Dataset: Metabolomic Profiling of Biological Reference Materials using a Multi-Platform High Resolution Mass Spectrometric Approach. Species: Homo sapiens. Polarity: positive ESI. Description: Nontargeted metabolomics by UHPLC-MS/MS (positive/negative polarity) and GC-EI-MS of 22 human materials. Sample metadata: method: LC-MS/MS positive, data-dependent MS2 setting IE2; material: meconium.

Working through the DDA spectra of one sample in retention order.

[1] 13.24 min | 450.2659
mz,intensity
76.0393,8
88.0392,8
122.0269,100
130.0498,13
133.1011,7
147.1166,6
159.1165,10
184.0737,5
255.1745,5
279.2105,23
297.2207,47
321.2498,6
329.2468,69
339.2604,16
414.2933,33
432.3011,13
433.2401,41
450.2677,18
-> Ion formula C25H40NO4S+; adduct and structure open. Class: Steroids and steroid derivatives.
Annotated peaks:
m/z 76.0393 C2H6NO2+
m/z 88.0392 C3H6NO2+
m/z 122.0269 C3H8NO2S+
m/z 130.0498 C5H8NO3+
m/z 133.1011 C10H13+
m/z 147.1166 C11H15+
m/z 159.1165 C12H15+
m/z 255.1745 C18H23O+
m/z 279.2105 C21H27+
m/z 297.2207 C21H29O+
m/z 329.2468 C22H33O2+
m/z 433.2401 C25H37O4S+ (NH3 lost)
m/z 450.2677 C25H40NO4S+ precursor

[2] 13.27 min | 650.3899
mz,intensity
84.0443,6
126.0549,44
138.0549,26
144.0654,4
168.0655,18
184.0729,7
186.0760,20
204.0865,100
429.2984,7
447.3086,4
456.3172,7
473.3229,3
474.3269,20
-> Ion formula C35H56NO10+; adduct and structure open.
Annotated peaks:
m/z 84.0443 C4H6NO+
m/z 126.0549 C6H8NO2+
m/z 138.0549 C7H8NO2+
m/z 168.0655 C8H10NO3+
m/z 186.0760 C8H12NO4+
m/z 204.0865 C8H14NO5+
m/z 429.2984 C27H41O4+
m/z 456.3172 C21H46NO9+

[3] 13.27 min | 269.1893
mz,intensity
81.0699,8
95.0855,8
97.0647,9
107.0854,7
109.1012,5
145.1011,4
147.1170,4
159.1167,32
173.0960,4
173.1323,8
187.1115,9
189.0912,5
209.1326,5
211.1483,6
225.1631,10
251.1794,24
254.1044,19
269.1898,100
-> Ion formula C19H25O+; adduct and structure open. Class: Steroids and steroid derivatives. Possibly formed in the source.
Annotated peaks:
m/z 81.0699 C6H9+
m/z 95.0855 C7H11+
m/z 97.0647 C6H9O+
m/z 107.0854 C8H11+
m/z 109.1012 C8H13+
m/z 145.1011 C11H13+
m/z 147.1170 C11H15+
m/z 159.1167 C12H15+
m/z 173.0960 C12H13O+ (C7H12 lost)
m/z 173.1323 C13H17+ (C6H8O lost)
m/z 187.1115 C13H15O+ (C6H10 lost)
m/z 209.1326 C16H17+ (C3H8O lost)
m/z 211.1483 C16H19+ (C3H6O lost)
m/z 225.1631 C17H21+ (C2H4O lost)
m/z 251.1794 C19H23+ (H2O lost)
m/z 269.1898 C19H25O+ precursor

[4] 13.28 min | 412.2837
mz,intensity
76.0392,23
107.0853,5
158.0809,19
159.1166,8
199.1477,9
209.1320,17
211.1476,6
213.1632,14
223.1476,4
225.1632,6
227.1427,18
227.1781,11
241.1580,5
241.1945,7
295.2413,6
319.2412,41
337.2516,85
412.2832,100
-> Ion formula C26H38NO3+; adduct and structure open. Possibly formed in the source.
Annotated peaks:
m/z 76.0392 C2H6NO2+
m/z 107.0853 C8H11+
m/z 158.0809 C7H12NO3+
m/z 159.1166 C12H15+
m/z 199.1477 C15H19+
m/z 209.1320 C16H17+
m/z 211.1476 C16H19+
m/z 213.1632 C16H21+
m/z 223.1476 C17H19+
m/z 225.1632 C17H21+
m/z 227.1427 C16H19O+
m/z 241.1580 C17H21O+
m/z 241.1945 C18H25+
m/z 295.2413 C22H31+
m/z 319.2412 C24H31+ (C2H7NO3 lost)
m/z 337.2516 C24H33O+ (C2H5NO2 lost)
m/z 412.2832 C26H38NO3+ precursor

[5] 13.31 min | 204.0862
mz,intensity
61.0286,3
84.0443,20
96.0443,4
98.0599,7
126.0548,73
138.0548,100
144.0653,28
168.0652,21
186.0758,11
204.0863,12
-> Ion formula C8H14NO5+; adduct and structure open.
Annotated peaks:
m/z 84.0443 C4H6NO+
m/z 98.0599 C5H8NO+
m/z 126.0548 C6H8NO2+ (C2H6O3 lost)
m/z 138.0548 C7H8NO2+ (CH6O3 lost)
m/z 144.0653 C6H10NO3+ (C2H4O2 lost)
m/z 168.0652 C8H10NO3+ (2 H2O lost)
m/z 186.0758 C8H12NO4+ (H2O lost)
m/z 204.0863 C8H14NO5+ precursor

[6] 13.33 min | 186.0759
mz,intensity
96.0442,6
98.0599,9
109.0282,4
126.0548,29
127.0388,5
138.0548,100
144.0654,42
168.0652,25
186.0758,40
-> Ion formula C8H12NO4+; adduct and structure open.
Annotated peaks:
m/z 96.0442 C5H6NO+ (C3H6O3 lost)
m/z 98.0599 C5H8NO+ (C3H4O3 lost)
m/z 126.0548 C6H8NO2+ (C2H4O2 lost)
m/z 127.0388 C6H7O3+ (C2H5NO lost)
m/z 138.0548 C7H8NO2+ (CH4O2 lost)
m/z 144.0654 C6H10NO3+ (C2H2O lost)
m/z 168.0652 C8H10NO3+ (H2O lost)
m/z 186.0758 C8H12NO4+ precursor

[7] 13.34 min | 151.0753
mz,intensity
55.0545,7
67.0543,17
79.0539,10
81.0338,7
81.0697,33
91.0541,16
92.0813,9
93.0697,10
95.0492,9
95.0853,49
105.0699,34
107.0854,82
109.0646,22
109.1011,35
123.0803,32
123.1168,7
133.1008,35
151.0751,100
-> Ion formula C9H11O2+; adduct and structure open. Possibly formed in the source.
Annotated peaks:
m/z 55.0545 C4H7+ (C5H4O2 lost)
m/z 67.0543 C5H7+ (C4H4O2 lost)
m/z 79.0539 C6H7+ (C3H4O2 lost)
m/z 81.0338 C5H5O+ (C4H6O lost)
m/z 81.0697 C6H9+ (C3H2O2 lost)
m/z 91.0541 C7H7+ (C2H4O2 lost)
m/z 93.0697 C7H9+ (C2H2O2 lost)
m/z 95.0492 C6H7O+ (C3H4O lost)
m/z 95.0853 C7H11+ (C2O2 lost)
m/z 105.0699 C8H9+ (CH2O2 lost)
m/z 107.0854 C8H11+ (CO2 lost)
m/z 109.0646 C7H9O+ (C2H2O lost)
m/z 123.0803 C8H11O+ (CO lost)
m/z 151.0751 C9H11O2+ precursor

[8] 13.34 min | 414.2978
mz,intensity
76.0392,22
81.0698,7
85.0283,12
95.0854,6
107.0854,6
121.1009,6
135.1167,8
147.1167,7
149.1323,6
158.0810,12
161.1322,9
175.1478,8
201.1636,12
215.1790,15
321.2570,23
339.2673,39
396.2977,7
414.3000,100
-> Ion formula C26H40NO3+; adduct and structure open.
Annotated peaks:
m/z 76.0392 C2H6NO2+
m/z 81.0698 C6H9+
m/z 85.0283 C4H5O2+
m/z 95.0854 C7H11+
m/z 107.0854 C8H11+
m/z 121.1009 C9H13+
m/z 135.1167 C10H15+
m/z 147.1167 C11H15+
m/z 149.1323 C11H17+
m/z 158.0810 C7H12NO3+
m/z 161.1322 C12H17+
m/z 175.1478 C13H19+
m/z 201.1636 C15H21+
m/z 215.1790 C16H23+
m/z 321.2570 C24H33+ (C2H7NO3 lost)
m/z 339.2673 C24H35O+ (C2H5NO2 lost)
m/z 414.3000 C26H40NO3+ precursor

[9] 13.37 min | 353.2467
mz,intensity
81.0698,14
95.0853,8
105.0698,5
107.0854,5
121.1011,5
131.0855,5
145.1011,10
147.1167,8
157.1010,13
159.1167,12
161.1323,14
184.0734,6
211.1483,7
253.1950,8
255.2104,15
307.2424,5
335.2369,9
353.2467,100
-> Formula only (level 4): ion C24H33O2+; adduct uncertain.
Annotated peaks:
m/z 81.0698 C6H9+
m/z 95.0853 C7H11+
m/z 105.0698 C8H9+
m/z 107.0854 C8H11+
m/z 121.1011 C9H13+
m/z 131.0855 C10H11+
m/z 145.1011 C11H13+
m/z 147.1167 C11H15+
m/z 157.1010 C12H13+
m/z 159.1167 C12H15+
m/z 161.1323 C12H17+
m/z 211.1483 C16H19+
m/z 253.1950 C19H25+
m/z 255.2104 C19H27+ (C5H6O2 lost)
m/z 307.2424 C23H31+ (CH2O2 lost)
m/z 335.2369 C24H31O+ (H2O lost)
m/z 353.2467 C24H33O2+ precursor

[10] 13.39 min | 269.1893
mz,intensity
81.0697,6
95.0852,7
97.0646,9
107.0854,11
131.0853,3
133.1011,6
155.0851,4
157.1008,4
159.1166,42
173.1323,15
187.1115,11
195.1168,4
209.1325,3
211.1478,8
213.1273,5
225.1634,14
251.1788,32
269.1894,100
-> Ion formula C19H25O+; adduct and structure open.
Annotated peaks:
m/z 81.0697 C6H9+
m/z 95.0852 C7H11+
m/z 97.0646 C6H9O+
m/z 107.0854 C8H11+
m/z 131.0853 C10H11+
m/z 133.1011 C10H13+
m/z 155.0851 C12H11+
m/z 157.1008 C12H13+
m/z 159.1166 C12H15+
m/z 173.1323 C13H17+ (C6H8O lost)
m/z 187.1115 C13H15O+ (C6H10 lost)
m/z 195.1168 C15H15+ (C4H10O lost)
m/z 209.1325 C16H17+ (C3H8O lost)
m/z 211.1478 C16H19+ (C3H6O lost)
m/z 213.1273 C15H17O+ (C4H8 lost)
m/z 225.1634 C17H21+ (C2H4O lost)
m/z 251.1788 C19H23+ (H2O lost)
m/z 269.1894 C19H25O+ precursor

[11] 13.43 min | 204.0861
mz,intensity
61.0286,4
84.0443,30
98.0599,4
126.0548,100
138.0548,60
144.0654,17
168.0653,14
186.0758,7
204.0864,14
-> Ion formula C8H14NO5+; adduct and structure open. Class: Organooxygen compounds.
Annotated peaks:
m/z 61.0286 C2H5O2+
m/z 84.0443 C4H6NO+
m/z 126.0548 C6H8NO2+ (C2H6O3 lost)
m/z 138.0548 C7H8NO2+ (CH6O3 lost)
m/z 144.0654 C6H10NO3+ (C2H4O2 lost)
m/z 168.0653 C8H10NO3+ (2 H2O lost)
m/z 186.0758 C8H12NO4+ (H2O lost)
m/z 204.0864 C8H14NO5+ precursor

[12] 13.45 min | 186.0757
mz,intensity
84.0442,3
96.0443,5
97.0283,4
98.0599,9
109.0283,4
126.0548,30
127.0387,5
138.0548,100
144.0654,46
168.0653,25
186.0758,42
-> Ion formula C8H12NO4+; adduct and structure open. Class: Organooxygen compounds.
Annotated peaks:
m/z 96.0443 C5H6NO+ (C3H6O3 lost)
m/z 98.0599 C5H8NO+ (C3H4O3 lost)
m/z 126.0548 C6H8NO2+ (C2H4O2 lost)
m/z 127.0387 C6H7O3+ (C2H5NO lost)
m/z 138.0548 C7H8NO2+ (CH4O2 lost)
m/z 144.0654 C6H10NO3+ (C2H2O lost)
m/z 168.0653 C8H10NO3+ (H2O lost)
m/z 186.0758 C8H12NO4+ precursor

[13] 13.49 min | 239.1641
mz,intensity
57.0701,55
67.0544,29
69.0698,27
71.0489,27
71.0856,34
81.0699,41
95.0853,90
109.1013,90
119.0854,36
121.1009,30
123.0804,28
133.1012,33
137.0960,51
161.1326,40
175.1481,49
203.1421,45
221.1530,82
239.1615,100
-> Likely formula C14H22O3 ([M+H]+, ion C14H23O3+).
Annotated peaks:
m/z 57.0701 C4H9+
m/z 67.0544 C5H7+
m/z 69.0698 C5H9+
m/z 71.0489 C4H7O+
m/z 71.0856 C5H11+
m/z 81.0699 C6H9+
m/z 95.0853 C7H11+
m/z 109.1013 C8H13+
m/z 119.0854 C9H11+
m/z 121.1009 C9H13+
m/z 123.0804 C8H11O+
m/z 133.1012 C10H13+
m/z 137.0960 C9H13O+
m/z 161.1326 C12H17+ (C2H6O3 lost)
m/z 175.1481 C13H19+ (CH2O2 + H2O lost)
m/z 203.1421 C14H19O+ (2 H2O lost)
m/z 221.1530 C14H21O2+ (H2O lost)
m/z 239.1615 C14H23O3+ precursor

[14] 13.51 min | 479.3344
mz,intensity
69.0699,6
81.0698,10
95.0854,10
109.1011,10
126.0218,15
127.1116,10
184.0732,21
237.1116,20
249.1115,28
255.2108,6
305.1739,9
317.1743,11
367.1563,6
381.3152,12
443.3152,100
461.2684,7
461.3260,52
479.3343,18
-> Formula only (level 4): ion C28H47O6+; adduct uncertain.
Annotated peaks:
m/z 69.0699 C5H9+
m/z 81.0698 C6H9+
m/z 95.0854 C7H11+
m/z 109.1011 C8H13+
m/z 127.1116 C8H15O+
m/z 184.0732 C9H12O4+•
m/z 237.1116 C13H17O4+
m/z 249.1115 C14H17O4+
m/z 255.2108 C19H27+
m/z 305.1739 C18H25O4+
m/z 381.3152 C27H41O+ (CH6O5 lost)
m/z 443.3152 C28H43O4+ (2 H2O lost)
m/z 461.3260 C28H45O5+ (H2O lost)
m/z 479.3343 C28H47O6+ precursor

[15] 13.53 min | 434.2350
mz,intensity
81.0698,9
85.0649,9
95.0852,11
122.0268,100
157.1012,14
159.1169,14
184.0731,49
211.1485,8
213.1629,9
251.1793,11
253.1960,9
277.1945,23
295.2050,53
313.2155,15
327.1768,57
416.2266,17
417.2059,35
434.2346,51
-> Formula only (level 4): ion C24H36NO4S+; adduct uncertain.
Annotated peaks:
m/z 81.0698 C6H9+
m/z 85.0649 C5H9O+
m/z 95.0852 C7H11+
m/z 122.0268 C3H8NO2S+
m/z 157.1012 C12H13+
m/z 159.1169 C12H15+
m/z 184.0731 C9H12O4+•
m/z 211.1485 C16H19+
m/z 213.1629 C16H21+
m/z 251.1793 C19H23+
m/z 277.1945 C21H25+
m/z 295.2050 C21H27O+
m/z 313.2155 C21H29O2+
m/z 327.1768 C21H27OS+
m/z 434.2346 C24H36NO4S+ precursor

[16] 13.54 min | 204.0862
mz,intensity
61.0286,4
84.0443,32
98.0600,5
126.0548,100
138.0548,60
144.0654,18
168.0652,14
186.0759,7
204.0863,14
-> Ion formula C8H14NO5+; adduct and structure open.
Annotated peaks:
m/z 61.0286 C2H5O2+
m/z 84.0443 C4H6NO+
m/z 98.0600 C5H8NO+
m/z 126.0548 C6H8NO2+ (C2H6O3 lost)
m/z 138.0548 C7H8NO2+ (CH6O3 lost)
m/z 144.0654 C6H10NO3+ (C2H4O2 lost)
m/z 168.0652 C8H10NO3+ (2 H2O lost)
m/z 186.0759 C8H12NO4+ (H2O lost)
m/z 204.0863 C8H14NO5+ precursor

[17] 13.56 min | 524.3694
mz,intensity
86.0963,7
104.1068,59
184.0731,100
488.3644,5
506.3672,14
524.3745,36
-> Level 3: LPC 18:0 | C26H54NO7P | [M+H]+. The spectrum gives chain length, not branching or attachment site.
Annotated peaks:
m/z 86.0963 C5H12N+
m/z 104.1068 C5H14NO+
m/z 184.0731 C5H15NO4P+
m/z 524.3745 C26H55NO7P+ precursor

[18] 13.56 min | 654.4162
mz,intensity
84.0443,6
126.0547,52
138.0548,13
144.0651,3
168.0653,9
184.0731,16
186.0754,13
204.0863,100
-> Ion formula C35H60NO10+; adduct and structure open.
Annotated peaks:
m/z 84.0443 C4H6NO+
m/z 126.0547 C6H8NO2+
m/z 138.0548 C7H8NO2+
m/z 168.0653 C8H10NO3+
m/z 184.0731 C9H12O4+•
m/z 186.0754 C8H12NO4+
m/z 204.0863 C8H14NO5+

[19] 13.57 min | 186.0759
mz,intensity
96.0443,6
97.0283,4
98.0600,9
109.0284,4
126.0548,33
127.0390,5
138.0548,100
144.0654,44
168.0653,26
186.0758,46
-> Ion formula C8H12NO4+; adduct and structure open.
Annotated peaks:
m/z 96.0443 C5H6NO+ (C3H6O3 lost)
m/z 97.0283 C5H5O2+ (C3H7NO2 lost)
m/z 98.0600 C5H8NO+ (C3H4O3 lost)
m/z 109.0284 C6H5O2+ (C2H7NO2 lost)
m/z 126.0548 C6H8NO2+ (C2H4O2 lost)
m/z 127.0390 C6H7O3+ (C2H5NO lost)
m/z 138.0548 C7H8NO2+ (CH4O2 lost)
m/z 144.0654 C6H10NO3+ (C2H2O lost)
m/z 168.0653 C8H10NO3+ (H2O lost)
m/z 186.0758 C8H12NO4+ precursor

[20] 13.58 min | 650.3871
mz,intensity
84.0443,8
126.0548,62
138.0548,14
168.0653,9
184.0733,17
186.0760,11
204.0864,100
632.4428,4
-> Ion formula C35H56NO10+; adduct and structure open.
Annotated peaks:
m/z 84.0443 C4H6NO+
m/z 126.0548 C6H8NO2+
m/z 138.0548 C7H8NO2+
m/z 168.0653 C8H10NO3+
m/z 184.0733 C9H12O4+•
m/z 186.0760 C8H12NO4+
m/z 204.0864 C8H14NO5+

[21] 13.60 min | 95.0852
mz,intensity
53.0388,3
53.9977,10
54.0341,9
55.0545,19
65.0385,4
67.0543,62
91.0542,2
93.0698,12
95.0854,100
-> Ion formula C7H11+; adduct and structure open.
Annotated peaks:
m/z 53.0388 C4H5+ (C3H6 lost)
m/z 55.0545 C4H7+ (C3H4 lost)
m/z 65.0385 C5H5+ (C2H6 lost)
m/z 67.0543 C5H7+ (C2H4 lost)
m/z 95.0854 C7H11+ precursor

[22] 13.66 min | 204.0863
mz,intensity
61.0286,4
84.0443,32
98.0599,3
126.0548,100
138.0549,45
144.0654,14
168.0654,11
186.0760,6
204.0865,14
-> Ion formula C8H14NO5+; adduct and structure open.
Annotated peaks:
m/z 61.0286 C2H5O2+
m/z 84.0443 C4H6NO+
m/z 126.0548 C6H8NO2+ (C2H6O3 lost)
m/z 138.0549 C7H8NO2+ (CH6O3 lost)
m/z 144.0654 C6H10NO3+ (C2H4O2 lost)
m/z 168.0654 C8H10NO3+ (2 H2O lost)
m/z 186.0760 C8H12NO4+ (H2O lost)
m/z 204.0865 C8H14NO5+ precursor

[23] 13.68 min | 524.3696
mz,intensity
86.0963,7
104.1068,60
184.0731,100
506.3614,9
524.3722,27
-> [M+H]+ of LPC 18:0, C26H54NO7P (rule-based lipid annotation). Branching and the place of the chain on the backbone are not determined.
Annotated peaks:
m/z 86.0963 C5H12N+
m/z 104.1068 C5H14NO+
m/z 184.0731 C5H15NO4P+
m/z 506.3614 C26H53NO6P+ (H2O lost)
m/z 524.3722 C26H55NO7P+ precursor

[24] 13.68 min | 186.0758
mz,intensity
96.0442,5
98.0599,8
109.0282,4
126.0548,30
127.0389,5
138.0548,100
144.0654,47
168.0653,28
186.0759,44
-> Ion formula C8H12NO4+; adduct and structure open. Class: Organooxygen compounds.
Annotated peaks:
m/z 96.0442 C5H6NO+ (C3H6O3 lost)
m/z 98.0599 C5H8NO+ (C3H4O3 lost)
m/z 109.0282 C6H5O2+ (C2H7NO2 lost)
m/z 126.0548 C6H8NO2+ (C2H4O2 lost)
m/z 127.0389 C6H7O3+ (C2H5NO lost)
m/z 138.0548 C7H8NO2+ (CH4O2 lost)
m/z 144.0654 C6H10NO3+ (C2H2O lost)
m/z 168.0653 C8H10NO3+ (H2O lost)
m/z 186.0759 C8H12NO4+ precursor

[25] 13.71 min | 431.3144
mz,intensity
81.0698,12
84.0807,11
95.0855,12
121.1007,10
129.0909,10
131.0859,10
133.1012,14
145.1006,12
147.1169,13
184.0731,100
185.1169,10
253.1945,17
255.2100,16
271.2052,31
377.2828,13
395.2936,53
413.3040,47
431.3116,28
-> Level 4: C27H43O4+.
Annotated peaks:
m/z 81.0698 C6H9+
m/z 95.0855 C7H11+
m/z 121.1007 C9H13+
m/z 129.0909 C7H13O2+
m/z 131.0859 C10H11+
m/z 133.1012 C10H13+
m/z 145.1006 C11H13+
m/z 147.1169 C11H15+
m/z 184.0731 C9H12O4+•
m/z 185.1169 C10H17O3+
m/z 253.1945 C19H25+
m/z 255.2100 C19H27+
m/z 271.2052 C19H27O+
m/z 377.2828 C27H37O+ (3 H2O lost)
m/z 395.2936 C27H39O2+ (2 H2O lost)
m/z 413.3040 C27H41O3+ (H2O lost)
m/z 431.3116 C27H43O4+ precursor

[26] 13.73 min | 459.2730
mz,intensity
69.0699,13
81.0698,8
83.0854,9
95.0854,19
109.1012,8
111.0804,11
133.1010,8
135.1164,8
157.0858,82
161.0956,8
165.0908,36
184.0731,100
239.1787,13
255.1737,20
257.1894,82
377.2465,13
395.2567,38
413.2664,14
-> Formula only (level 4): ion C27H39O6+; adduct uncertain.
Annotated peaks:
m/z 69.0699 C5H9+
m/z 81.0698 C6H9+
m/z 83.0854 C6H11+
m/z 95.0854 C7H11+
m/z 109.1012 C8H13+
m/z 111.0804 C7H11O+
m/z 133.1010 C10H13+
m/z 135.1164 C10H15+
m/z 157.0858 C8H13O3+
m/z 161.0956 C11H13O+
m/z 165.0908 C10H13O2+
m/z 184.0731 C9H12O4+•
m/z 239.1787 C18H23+
m/z 255.1737 C18H23O+
m/z 257.1894 C18H25O+
m/z 377.2465 C26H33O2+ (CH6O4 lost)
m/z 395.2567 C26H35O3+ (CH2O2 + H2O lost)

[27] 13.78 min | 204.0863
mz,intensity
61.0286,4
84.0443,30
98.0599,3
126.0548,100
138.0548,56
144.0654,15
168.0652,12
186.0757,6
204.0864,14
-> Ion formula C8H14NO5+; adduct and structure open.
Annotated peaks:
m/z 61.0286 C2H5O2+
m/z 84.0443 C4H6NO+
m/z 126.0548 C6H8NO2+ (C2H6O3 lost)
m/z 138.0548 C7H8NO2+ (CH6O3 lost)
m/z 144.0654 C6H10NO3+ (C2H4O2 lost)
m/z 168.0652 C8H10NO3+ (2 H2O lost)
m/z 186.0757 C8H12NO4+ (H2O lost)
m/z 204.0864 C8H14NO5+ precursor

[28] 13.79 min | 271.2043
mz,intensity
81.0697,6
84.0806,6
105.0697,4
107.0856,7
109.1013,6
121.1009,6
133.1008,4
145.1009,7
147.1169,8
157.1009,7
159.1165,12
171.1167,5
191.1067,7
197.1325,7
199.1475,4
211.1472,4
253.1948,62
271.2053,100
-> Ion formula C19H27O+; adduct and structure open.
Annotated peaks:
m/z 81.0697 C6H9+
m/z 105.0697 C8H9+
m/z 107.0856 C8H11+
m/z 109.1013 C8H13+
m/z 121.1009 C9H13+
m/z 133.1008 C10H13+
m/z 145.1009 C11H13+
m/z 147.1169 C11H15+
m/z 157.1009 C12H13+
m/z 159.1165 C12H15+
m/z 171.1167 C13H15+
m/z 197.1325 C15H17+ (C4H10O lost)
m/z 199.1475 C15H19+ (C4H8O lost)
m/z 211.1472 C16H19+ (C3H8O lost)
m/z 253.1948 C19H25+ (H2O lost)
m/z 271.2053 C19H27O+ precursor

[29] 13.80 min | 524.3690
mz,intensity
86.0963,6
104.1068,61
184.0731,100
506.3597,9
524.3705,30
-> Level 3: LPC 18:0 | C26H54NO7P | [M+H]+.
Annotated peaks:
m/z 86.0963 C5H12N+
m/z 104.1068 C5H14NO+
m/z 184.0731 C5H15NO4P+
m/z 506.3597 C26H53NO6P+ (H2O lost)
m/z 524.3705 C26H55NO7P+ precursor
